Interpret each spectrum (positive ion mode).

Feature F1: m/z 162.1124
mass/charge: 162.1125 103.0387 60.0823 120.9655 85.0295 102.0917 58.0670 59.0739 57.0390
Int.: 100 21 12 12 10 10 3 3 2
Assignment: Composition C7H16NO3+; not identified further. Confidence 1.00. It comes off at 23 s.
Peaks: 85.0295: C4H5O2+ loss of C3H11NO; 102.0917: C5H12NO+ loss of C2H4O2; 103.0387: C4H7O3+ loss of C3H9N; 162.1125: precursor

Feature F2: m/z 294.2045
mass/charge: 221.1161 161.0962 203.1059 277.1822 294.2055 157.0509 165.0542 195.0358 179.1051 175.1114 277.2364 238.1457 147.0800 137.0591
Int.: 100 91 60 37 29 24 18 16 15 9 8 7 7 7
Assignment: Composition C17H28NO3+; not identified further. Confidence 1.00. It comes off at 64 s.
Peaks: 137.0591: C8H9O2+; 147.0800: C10H11O+; 161.0962: C11H13O+; 165.0542: C9H9O3+; 175.1114: C12H15O+; 221.1161: C13H17O3+ loss of C4H11N; 238.1457: C13H20NO3+ loss of C4H8; 277.1822: C17H25O3+ loss of NH3; 294.2055: precursor

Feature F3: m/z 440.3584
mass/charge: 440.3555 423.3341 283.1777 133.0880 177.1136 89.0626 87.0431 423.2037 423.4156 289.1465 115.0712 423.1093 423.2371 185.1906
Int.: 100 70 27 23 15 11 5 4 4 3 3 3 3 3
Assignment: Composition C22H50NO7+; not identified further. Likely class: Organooxygen compounds. Confidence 0.99. It comes off at 72 s.
Peaks: 87.0431: C4H7O2+; 177.1136: C8H17O4+; 283.1777: C12H27O7+; 423.3341: C22H47O7+ loss of NH3; 440.3555: precursor

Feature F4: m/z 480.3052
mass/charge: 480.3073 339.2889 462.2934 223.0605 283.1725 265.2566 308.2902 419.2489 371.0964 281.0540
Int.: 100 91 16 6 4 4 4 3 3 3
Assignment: Lipid: LPE 18:1 (C23H46NO7P, [M+H]+). It comes off at 110 s.
Peaks: 339.2889: C21H39O3+; 480.3073: precursor

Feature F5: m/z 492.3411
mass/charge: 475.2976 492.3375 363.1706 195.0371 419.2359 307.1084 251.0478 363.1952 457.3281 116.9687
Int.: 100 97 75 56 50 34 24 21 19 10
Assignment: No annotation. It comes off at 228 s.

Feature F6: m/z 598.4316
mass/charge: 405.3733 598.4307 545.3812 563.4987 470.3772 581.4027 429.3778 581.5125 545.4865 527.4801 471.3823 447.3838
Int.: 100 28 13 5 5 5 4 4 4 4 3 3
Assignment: Ion C33H60NO8+, likely [M+NH4]+ of C33H56O8; structure open. Confidence 0.95. It comes off at 236 s.
Ranked candidates for C33H56O8 [M+NH4]+: 0.21 CCCCCCCCCCCCCCCCCCCCCc1cc(O)cc(OC2OC(C(=O)O)C(O)C(O)C2O)c1 (in silico); 0.79 other
Peaks: 405.3733: C27H49O2+; 545.3812: C33H53O6+ loss of 2 H2O + NH3; 581.4027: C33H57O8+ loss of NH3; 598.4307: precursor

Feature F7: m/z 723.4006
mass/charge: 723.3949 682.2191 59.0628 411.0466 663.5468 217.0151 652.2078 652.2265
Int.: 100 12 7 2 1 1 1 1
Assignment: No confident match or formula. It comes off at 262 s.

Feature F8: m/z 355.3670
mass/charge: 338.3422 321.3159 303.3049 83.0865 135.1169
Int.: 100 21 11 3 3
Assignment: Ion formula probably C22H47N2O+. Confidence 0.81. It comes off at 279 s.
Peaks: 338.3422: C22H44NO+ loss of NH3

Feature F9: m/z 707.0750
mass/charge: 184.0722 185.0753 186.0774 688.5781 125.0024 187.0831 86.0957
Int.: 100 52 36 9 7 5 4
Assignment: No annotation. It comes off at 355 s.

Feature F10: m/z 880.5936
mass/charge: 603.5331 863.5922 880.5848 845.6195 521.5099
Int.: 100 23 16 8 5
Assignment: Composition C45H87NO13P+; not identified further. Confidence 0.99. It comes off at 356 s.
Peaks: 603.5331: C39H71O4+; 880.5848: precursor

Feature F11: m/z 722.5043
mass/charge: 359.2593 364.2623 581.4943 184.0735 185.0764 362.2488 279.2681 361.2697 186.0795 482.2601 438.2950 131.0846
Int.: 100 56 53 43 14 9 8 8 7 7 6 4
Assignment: Composition C41H73NO7P+; not identified further. Confidence 1.00. It comes off at 386 s.
Peaks: 131.0846: C10H11+; 184.0735: C5H15NO4P+; 279.2681: C19H35O+; 359.2593: C23H35O3+; 438.2950: C21H45NO6P+; 581.4943: C39H65O3+

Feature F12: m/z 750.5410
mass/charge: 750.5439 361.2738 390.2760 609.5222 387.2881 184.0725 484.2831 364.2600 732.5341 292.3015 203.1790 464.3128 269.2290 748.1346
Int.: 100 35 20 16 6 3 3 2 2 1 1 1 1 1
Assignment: Composition C43H77NO7P+; not identified further. Confidence 0.99. It comes off at 414 s.
Peaks: 184.0725: C5H15NO4P+; 361.2738: C23H37O3+; 364.2600: C18H39NO4P+; 387.2881: C25H39O3+; 390.2760: C20H41NO4P+; 484.2831: C25H43NO6P+; 732.5341: C43H75NO6P+ loss of H2O; 750.5439: precursor

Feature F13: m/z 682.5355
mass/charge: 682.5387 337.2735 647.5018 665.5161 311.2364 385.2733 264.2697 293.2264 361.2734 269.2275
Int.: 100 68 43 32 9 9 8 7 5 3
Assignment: [M+NH4]+ of DG 40:8, C43H68O5 (rule-based lipid annotation). It comes off at 433 s.
Peaks: 264.2697: C18H34N+; 269.2275: C20H29+; 293.2264: C22H29+; 311.2364: C22H31O+; 337.2735: C21H37O3+; 361.2734: C23H37O3+; 385.2733: C25H37O3+; 647.5018: C43H67O4+ loss of H2O + NH3; 665.5161: C43H69O5+ loss of NH3; 682.5387: precursor

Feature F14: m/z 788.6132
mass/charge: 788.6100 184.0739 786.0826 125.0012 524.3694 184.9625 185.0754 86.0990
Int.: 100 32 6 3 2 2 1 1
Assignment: Fragments are those of a phosphatidylcholine. Mass fits PC 36:1, C44H86NO8P, as [M+H]+. It comes off at 445 s.
Peaks: 125.0012: C2H6O4P+; 184.0739: C5H15NO4P+; 524.3694: C26H55NO7P+; 788.6100: precursor

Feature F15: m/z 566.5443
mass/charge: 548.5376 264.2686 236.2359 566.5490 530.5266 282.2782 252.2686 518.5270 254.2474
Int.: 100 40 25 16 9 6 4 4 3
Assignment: Composition C36H72NO3+; not identified further. Confidence 1.00. It comes off at 452 s.
Peaks: 236.2359: C16H30N+; 264.2686: C18H34N+; 282.2782: C18H36NO+; 530.5266: C36H68NO+ loss of 2 H2O; 548.5376: C36H70NO2+ loss of H2O; 566.5490: precursor

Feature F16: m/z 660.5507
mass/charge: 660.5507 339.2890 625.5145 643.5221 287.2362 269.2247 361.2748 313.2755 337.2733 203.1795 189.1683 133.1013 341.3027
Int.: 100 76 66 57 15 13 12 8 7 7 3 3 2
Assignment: Formula only (level 4): ion C41H74NO5+; adduct uncertain. It comes off at 468 s.
Peaks: 203.1795: C15H23+; 269.2247: C20H29+; 287.2362: C20H31O+; 313.2755: C19H37O3+; 337.2733: C21H37O3+; 339.2890: C21H39O3+; 361.2748: C23H37O3+; 660.5507: precursor

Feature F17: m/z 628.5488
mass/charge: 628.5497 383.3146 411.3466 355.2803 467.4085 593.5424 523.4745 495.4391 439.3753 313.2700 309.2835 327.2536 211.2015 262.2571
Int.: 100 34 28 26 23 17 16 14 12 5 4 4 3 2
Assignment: Composition C37H74NO6+; not identified further. Confidence 1.00. It comes off at 501 s.
Peaks: 327.2536: C19H35O4+; 383.3146: C23H43O4+; 411.3466: C25H47O4+; 439.3753: C27H51O4+; 467.4085: C29H55O4+; 495.4391: C31H59O4+; 523.4745: C33H63O4+; 628.5497: precursor

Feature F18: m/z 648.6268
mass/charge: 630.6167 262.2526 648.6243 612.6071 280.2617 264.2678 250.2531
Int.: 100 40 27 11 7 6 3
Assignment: Composition C42H82NO3+; not identified further. Confidence 1.00. It comes off at 521 s.
Peaks: 262.2526: C18H32N+; 264.2678: C18H34N+; 280.2617: C18H34NO+; 612.6071: C42H78NO+ loss of 2 H2O; 630.6167: C42H80NO2+ loss of H2O; 648.6243: precursor

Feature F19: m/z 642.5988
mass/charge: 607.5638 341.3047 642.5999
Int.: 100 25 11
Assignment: Ion formula probably C39H80NO5+. It comes off at 536 s.
Peaks: 341.3047: C21H41O3+; 607.5638: C39H75O4+ loss of H2O + NH3; 642.5999: precursor

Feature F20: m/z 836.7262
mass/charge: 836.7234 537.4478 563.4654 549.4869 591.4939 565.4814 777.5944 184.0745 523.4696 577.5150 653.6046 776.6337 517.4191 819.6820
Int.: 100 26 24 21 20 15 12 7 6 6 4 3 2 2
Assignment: Level 4: C51H98NO7+. It comes off at 553 s.
Peaks: 184.0745: C12H10NO+; 523.4696: C33H63O4+; 537.4478: C33H61O5+; 549.4869: C35H65O4+; 563.4654: C35H63O5+; 565.4814: C35H65O5+; 577.5150: C37H69O4+; 653.6046: C41H81O5+

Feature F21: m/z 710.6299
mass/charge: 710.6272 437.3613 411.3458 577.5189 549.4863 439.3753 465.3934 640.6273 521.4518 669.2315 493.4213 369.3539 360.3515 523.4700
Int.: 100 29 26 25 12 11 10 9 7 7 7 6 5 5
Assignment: Composition C43H84NO6+; not identified further. Confidence 0.90. It comes off at 555 s.
Peaks: 369.3539: C27H45+; 411.3458: C25H47O4+; 437.3613: C27H49O4+; 439.3753: C27H51O4+; 465.3934: C29H53O4+; 523.4700: C33H63O4+; 549.4863: C35H65O4+; 577.5189: C37H69O4+; 640.6273: C40H82NO4+ loss of C3H2O2; 710.6272: precursor

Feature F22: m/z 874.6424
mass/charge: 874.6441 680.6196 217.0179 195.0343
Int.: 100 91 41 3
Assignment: Unassigned. It comes off at 561 s.

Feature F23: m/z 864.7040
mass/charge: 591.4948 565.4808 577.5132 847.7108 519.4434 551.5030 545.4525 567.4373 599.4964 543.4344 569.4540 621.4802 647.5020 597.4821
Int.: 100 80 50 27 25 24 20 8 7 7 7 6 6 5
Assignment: Composition C55H94NO6+; not identified further. Confidence 0.99. It comes off at 573 s.
Peaks: 519.4434: C33H59O4+; 551.5030: C35H67O4+; 565.4808: C35H65O5+; 567.4373: C37H59O4+; 569.4540: C37H61O4+; 591.4948: C37H67O5+; 647.5020: C43H67O4+

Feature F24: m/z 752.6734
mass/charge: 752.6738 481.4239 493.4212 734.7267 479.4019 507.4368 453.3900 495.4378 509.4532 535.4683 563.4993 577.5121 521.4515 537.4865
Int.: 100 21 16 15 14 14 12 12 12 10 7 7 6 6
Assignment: Composition C46H90NO6+; not identified further. Confidence 1.00. It comes off at 585 s.
Peaks: 481.4239: C30H57O4+; 495.4378: C31H59O4+; 509.4532: C32H61O4+; 535.4683: C34H63O4+; 537.4865: C34H65O4+; 752.6738: precursor

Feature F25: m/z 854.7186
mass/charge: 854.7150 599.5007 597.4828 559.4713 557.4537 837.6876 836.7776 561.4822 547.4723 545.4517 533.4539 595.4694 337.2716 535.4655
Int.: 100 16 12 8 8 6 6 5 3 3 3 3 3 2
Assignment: Precursor ion composition C54H96NO6+; no structure assigned. It comes off at 588 s.
Peaks: 337.2716: C21H37O3+; 533.4539: C34H61O4+; 547.4723: C35H63O4+; 557.4537: C36H61O4+; 559.4713: C36H63O4+; 595.4694: C39H63O4+; 599.5007: C39H67O4+; 854.7150: precursor

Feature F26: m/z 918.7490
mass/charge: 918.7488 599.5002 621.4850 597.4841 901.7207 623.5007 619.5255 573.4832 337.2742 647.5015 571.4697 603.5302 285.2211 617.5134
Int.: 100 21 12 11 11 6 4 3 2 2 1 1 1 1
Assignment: Composition C59H100NO6+; not identified further. Likely class: Glycerolipids. Confidence 1.00. It comes off at 591 s.
Peaks: 285.2211: C20H29O+; 337.2742: C21H37O3+; 571.4697: C37H63O4+; 597.4841: C39H65O4+; 599.5002: C39H67O4+; 619.5255: C39H71O5+; 621.4850: C41H65O4+; 623.5007: C41H67O4+; 647.5015: C43H67O4+; 918.7488: precursor

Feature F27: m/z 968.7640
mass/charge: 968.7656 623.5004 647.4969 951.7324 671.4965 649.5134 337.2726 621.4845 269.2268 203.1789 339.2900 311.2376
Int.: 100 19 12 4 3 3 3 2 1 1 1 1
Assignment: Composition C63H102NO6+; not identified further. Likely class: Glycerolipids. Confidence 1.00. It comes off at 594 s.
Peaks: 337.2726: C21H37O3+; 621.4845: C41H65O4+; 623.5004: C41H67O4+; 968.7656: precursor

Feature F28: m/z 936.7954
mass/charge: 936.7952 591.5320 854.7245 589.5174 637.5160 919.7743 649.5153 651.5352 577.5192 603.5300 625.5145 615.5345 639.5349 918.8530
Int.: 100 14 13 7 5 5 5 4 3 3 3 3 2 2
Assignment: Composition C60H106NO6+; not identified further. Confidence 0.99. It comes off at 624 s.
Peaks: 577.5192: C37H69O4+; 589.5174: C38H69O4+; 591.5320: C38H71O4+; 615.5345: C40H71O4+; 637.5160: C42H69O4+; 639.5349: C42H71O4+; 649.5153: C43H69O4+; 651.5352: C43H71O4+; 854.7245: C54H96NO6+ loss of C6H10; 919.7743: C60H103O6+ loss of NH3; 936.7952: precursor

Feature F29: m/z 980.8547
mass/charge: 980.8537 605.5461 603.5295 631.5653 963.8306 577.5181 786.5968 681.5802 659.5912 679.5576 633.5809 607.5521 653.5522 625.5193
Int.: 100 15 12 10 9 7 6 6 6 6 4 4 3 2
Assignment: Formula only (level 4): ion C63H114NO6+; adduct uncertain. It comes off at 652 s.
Peaks: 577.5181: C37H69O4+; 605.5461: C39H73O4+; 625.5193: C41H69O4+; 631.5653: C41H75O4+; 633.5809: C41H77O4+; 653.5522: C43H73O4+; 681.5802: C45H77O4+

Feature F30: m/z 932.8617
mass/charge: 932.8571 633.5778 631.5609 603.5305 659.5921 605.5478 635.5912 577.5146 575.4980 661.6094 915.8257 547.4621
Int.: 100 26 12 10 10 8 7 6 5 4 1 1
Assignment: Composition C59H114NO6+; not identified further. Confidence 1.00. It comes off at 670 s.
Peaks: 603.5305: C39H71O4+; 605.5478: C39H73O4+; 633.5778: C41H77O4+; 661.6094: C43H81O4+; 932.8571: precursor

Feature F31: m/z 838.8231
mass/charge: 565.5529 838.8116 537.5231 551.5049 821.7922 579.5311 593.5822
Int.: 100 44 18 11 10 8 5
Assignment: Ion formula probably C53H108NO5+. It comes off at 675 s.
Peaks: 537.5231: C35H69O3+; 565.5529: C37H73O3+; 821.7922: C53H105O5+ loss of NH3

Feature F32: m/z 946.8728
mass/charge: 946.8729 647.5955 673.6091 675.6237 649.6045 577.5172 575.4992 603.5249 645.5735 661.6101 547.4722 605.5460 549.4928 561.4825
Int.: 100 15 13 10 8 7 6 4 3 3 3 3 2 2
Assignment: Composition C60H116NO6+; not identified further. Confidence 1.00. It comes off at 678 s.
Peaks: 547.4722: C35H63O4+; 549.4928: C35H65O4+; 577.5172: C37H69O4+; 647.5955: C42H79O4+; 661.6101: C43H81O4+; 673.6091: C44H81O4+; 946.8729: precursor

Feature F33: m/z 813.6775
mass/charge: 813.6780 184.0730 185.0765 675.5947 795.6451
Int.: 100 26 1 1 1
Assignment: Fragments are those of a sphingomyelin. Mass fits SM 42:2;O2, C47H93N2O6P, as [M+H]+. It comes off at 685 s.
Peaks: 184.0730: C5H15NO4P+; 813.6780: precursor

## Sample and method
Species: Homo sapiens
Study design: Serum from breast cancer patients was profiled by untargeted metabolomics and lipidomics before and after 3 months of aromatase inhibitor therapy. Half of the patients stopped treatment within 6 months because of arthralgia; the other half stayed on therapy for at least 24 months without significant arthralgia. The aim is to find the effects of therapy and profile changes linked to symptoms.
Material: serum
Treatment: aromatase inhibitor therapy
Method: positive mode
Clinical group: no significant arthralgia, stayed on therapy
Time: 3 months
Dataset: Metabolomics Workbench ST000695 - GNPS - Pilot metabolomics study of aromatase inhibitor associated arthralgias
Tags: Metabolomics Workbench, ST000695, MS analysis
